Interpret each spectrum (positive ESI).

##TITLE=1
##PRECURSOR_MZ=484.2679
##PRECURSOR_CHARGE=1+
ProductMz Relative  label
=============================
95.0854   8         C7H11+
98.9835   12        H4O4P+
123.0414  7
130.0502  9         C5H8NO3+
142.0504  9         C6H8NO3+
155.0113  18        C3H8O5P+
299.2589  100       C18H35O3+ (C3H8NO6P lost)
300.2626  25
311.1302  7
312.2510  10
-> Composition C21H43NO9P+; not identified further. Likely class: Glycerophospholipids. Estimated probability 1.00. Eluted at 6.0 min.

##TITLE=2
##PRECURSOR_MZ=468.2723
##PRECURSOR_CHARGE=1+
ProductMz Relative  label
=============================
95.0850   7         C7H11+
98.9845   13        H4O4P+
135.1171  14        C10H15+
155.0107  27        C3H8O5P+
237.1100  11
250.2553  23
296.2570  38
297.2441  100       C18H33O3+ (C3H10NO5P lost)
298.2460  20
299.2588  15        C18H35O3+ (C3H8NO5P lost)
-> Composition C21H43NO8P+; not identified further. Estimated probability 0.95. Eluted at 6.2 min.

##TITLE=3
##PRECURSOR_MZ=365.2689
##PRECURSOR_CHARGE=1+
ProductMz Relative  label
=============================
105.0704  4         C8H9+
121.1020  6         C9H13+
137.0573  3
165.0923  8         C10H13O2+
237.1098  5
337.0701  6
347.2583  22        C22H35O3+ (H2O lost)
348.2555  4
363.2460  3
365.2672  100       C22H37O4+ precursor
-> Composition C22H37O4+; not identified further. Estimated probability 0.95. Eluted at 6.6 min.

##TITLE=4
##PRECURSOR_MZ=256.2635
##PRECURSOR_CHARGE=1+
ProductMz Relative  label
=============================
88.0763   9         C4H10NO+ (C12H24 lost)
102.0923  11        C5H12NO+ (C11H22 lost)
105.0710  3
116.1081  4         C6H14NO+ (C10H20 lost)
149.1318  4
172.1678  3
186.1889  2
256.2628  100       C16H34NO+ precursor
-> Ion C16H34NO+, likely [M+H]+ of C16H33NO; structure open. Likely class: Fatty Acyls. Estimated probability 0.96. Eluted at 7.7 min.
Structure candidates for C16H33NO [M+H]+, most likely first: 10% Palmitamide, CCCCCCCCCCCCCCCC(N)=O | 6% N-methylpentadecanamide, CCCCCCCCCCCCCCC(=O)NC | 84% not listed

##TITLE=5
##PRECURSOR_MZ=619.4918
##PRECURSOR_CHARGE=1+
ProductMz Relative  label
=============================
321.2402  100       C18H34NaO3+
322.2442  20
331.9523  4
393.9713  6
413.9765  4
455.9879  4
475.9929  5
477.9904  9
540.0071  25
558.0165  9
-> Composition C36H68NaO6+; not identified further. Estimated probability 0.90. Eluted at 7.3 min.

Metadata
Organism: Rhinoceros unicornis
MS platform: maXis
Study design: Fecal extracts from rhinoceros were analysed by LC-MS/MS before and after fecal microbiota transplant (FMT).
Run details: extract: methanol; material: feces; method: maXis C18 UHPLC positive
Data set: SD Zoo - Rhino FMT - Maxis
Accession: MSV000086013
